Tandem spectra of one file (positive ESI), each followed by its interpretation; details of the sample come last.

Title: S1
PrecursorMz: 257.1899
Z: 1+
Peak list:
257.190 [999] C18H25O+ (precursor)
173.133 [604] C13H17+ loss of C5H8O
131.086 [264] C10H11+ loss of C8H14O
133.101 [231] C10H13+ loss of C8H12O
135.117 [226] C10H15+ loss of C8H10O
145.101 [219] C11H13+ loss of C7H12O
95.086 [159] C7H11+ loss of C11H14O
201.127 [157] C14H17O+ loss of C4H8
105.070 [145] C8H9+ loss of C10H16O
215.179 [136] C16H23+ loss of C2H2O
171.117 [135] C13H15+ loss of C5H10O
161.132 [132] C12H17+ loss of C6H8O
123.081 [118] C8H11O+ loss of C10H14
159.117 [113] C12H15+ loss of C6H10O
119.086 [108] C9H11+ loss of C9H14O
107.086 [102] C8H11+ loss of C10H14O
197.133 [95] C15H17+ loss of C3H8O
199.148 [94] C15H19+ loss of C3H6O
-> Ion formula C18H25O+; adduct and structure open. Observed at 10.7 min.

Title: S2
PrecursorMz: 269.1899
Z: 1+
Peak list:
269.190 [999] C19H25O+ (precursor)
213.127 [525] C15H17O+ loss of C4H8
227.143 [349] C16H19O+ loss of C3H6
171.080 [276] C12H11O+ loss of C7H14
228.232 [135]
209.133 [67] C16H17+ loss of C3H8O
133.101 [64] C10H13+ loss of C9H12O
251.143 [55]
95.086 [52] C7H11+ loss of C12H14O
226.136 [41]
171.117 [36] C13H15+ loss of C6H10O
157.102 [35] C12H13+ loss of C7H12O
185.133 [34] C14H17+ loss of C5H8O
145.101 [34] C11H13+ loss of C8H12O
236.120 [34]
149.096 [32] C10H13O+ loss of C9H12
251.178 [30]
173.132 [30] C13H17+ loss of C6H8O
-> Ion formula C19H25O+; adduct and structure open. Observed at 10.8 min.

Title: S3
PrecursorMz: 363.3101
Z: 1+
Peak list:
89.060 [999]
133.086 [365]
195.123 [193] C8H19O5+ loss of C12H24
85.102 [156] C6H13+
177.112 [61]
151.096 [57] C6H15O4+
363.310 [56] C20H43O5+ (precursor)
107.071 [55] C4H11O3+
97.102 [29]
-> Ion formula C20H43O5+; adduct and structure open. Class: Organooxygen compounds. Observed at 10.9 min.

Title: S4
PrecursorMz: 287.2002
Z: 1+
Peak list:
287.200 [999] C19H27O2+ (precursor)
191.143 [424] C13H19O+ loss of C6H8O
123.081 [164] C8H11O+ loss of C11H16O
181.122 [110] C11H17O2+ loss of C8H10
135.081 [96] C9H11O+ loss of C10H16O
95.086 [91] C7H11+ loss of C12H16O2
135.117 [89] C10H15+ loss of C9H12O2
163.111 [80] C11H15O+ loss of C8H12O
107.086 [62] C8H11+ loss of C11H16O2
205.159 [52] C14H21O+ loss of C5H6O
121.101 [50] C9H13+ loss of C10H14O2
145.101 [48] C11H13+ loss of C8H14O2
95.050 [45] C6H7O+ loss of C13H20O
157.101 [45] C12H13+ loss of C7H14O2
119.086 [37] C9H11+ loss of C10H16O2
99.008 [34]
93.070 [32] C7H9+ loss of C12H18O2
171.116 [32] C13H15+ loss of C6H12O2
-> Ion formula C19H27O2+; adduct and structure open. Observed at 10.9 min.

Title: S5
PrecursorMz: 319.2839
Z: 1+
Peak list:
89.060 [999]
151.097 [314] C6H15O4+ loss of C12H24
133.086 [184]
85.102 [153] C6H13+
107.071 [52] C4H11O3+
-> Level 2: Triethylene Glycol Monododecyl Ether | C18H38O4 | [M+H]+ | CCCCCCCCCCCCOCCOCCOCCO Branching and double-bond position are not determined by this spectrum. Observed at 10.9 min.

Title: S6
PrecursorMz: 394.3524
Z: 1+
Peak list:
89.060 [999]
195.123 [953] C8H19O5+ loss of C13H29N
133.086 [580]
377.326 [359]
85.102 [288] C6H13+
177.112 [129]
151.097 [109] C6H15O4+
107.071 [71] C4H11O3+
95.086 [56] C7H11+
173.096 [49]
81.070 [41] C6H9+
109.102 [39]
376.275 [32]
149.023 [31]
317.212 [30]
121.102 [29]
145.101 [28]
83.086 [27]
-> Likely formula C21H44O5 ([M+NH4]+, ion C21H48NO5+). Class: Organooxygen compounds. Observed at 10.9 min.
Candidates for C21H44O5 [M+NH4]+, with the chance of each: 0.13 2-[2-[2-(2-tridecoxyethoxy)ethoxy]ethoxy]ethanol, CCCCCCCCCCCCCOCCOCCOCCOCCO; 0.06 2-[2-[2-(2-tridecan-7-yloxyethoxy)ethoxy]ethoxy]ethanol, CCCCCCC(CCCCCC)OCCOCCOCCOCCO; 0.04 CCCCCCCCCCCC(C)OCCOCCOCCOCCO (in silico); 0.77 not listed

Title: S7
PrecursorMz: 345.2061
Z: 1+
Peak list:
191.143 [999] C13H19O+ loss of C8H10O3
345.207 [476] C21H29O4+ (precursor)
313.217 [395]
153.055 [299] C8H9O3+ loss of C13H20O
181.086 [172] C10H13O3+ loss of C11H16O
313.180 [128] C20H25O3+ loss of CH4O
135.080 [116] C9H11O+
271.206 [94] C19H27O+ loss of C2H2O3
189.128 [93] C13H17O+ loss of C8H12O3
121.102 [87] C9H13+
123.081 [82] C8H11O+
109.102 [71] C8H13+
217.122 [59] C14H17O2+ loss of C7H12O2
119.086 [57] C9H11+
173.132 [57] C13H17+ loss of C8H12O4
285.221 [57]
285.186 [50] C19H25O2+ loss of C2H4O2
131.086 [50] C10H11+
-> Ion formula C21H29O4+; adduct and structure open. Observed at 10.9 min.

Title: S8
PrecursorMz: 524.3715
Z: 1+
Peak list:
184.073 [999] C5H15NO4P+
104.107 [834] C5H14NO+
524.370 [236] C26H55NO7P+ (precursor)
86.097 [193] C5H12N+
125.000 [93] C2H6O4P+
506.361 [89] C26H53NO6P+ loss of H2O
486.379 [41]
121.101 [35]
109.101 [32]
93.070 [32]
107.087 [28]
95.086 [27]
123.117 [22]
119.086 [21]
159.117 [21]
-> [M+H]+ of LPC 18:0, C26H54NO7P (rule-based lipid annotation). The spectrum gives chain length, not branching or attachment site. Observed at 10.9 min.

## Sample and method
Source given for the study: environmental samples
Instrument: Q Exactive
Setting: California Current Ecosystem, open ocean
Extract: solid-phase extraction, PPL cartridge
Material: seawater dissolved organic matter
Project: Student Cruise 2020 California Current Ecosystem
Keywords: DOM, Ocean, CCE
Accession: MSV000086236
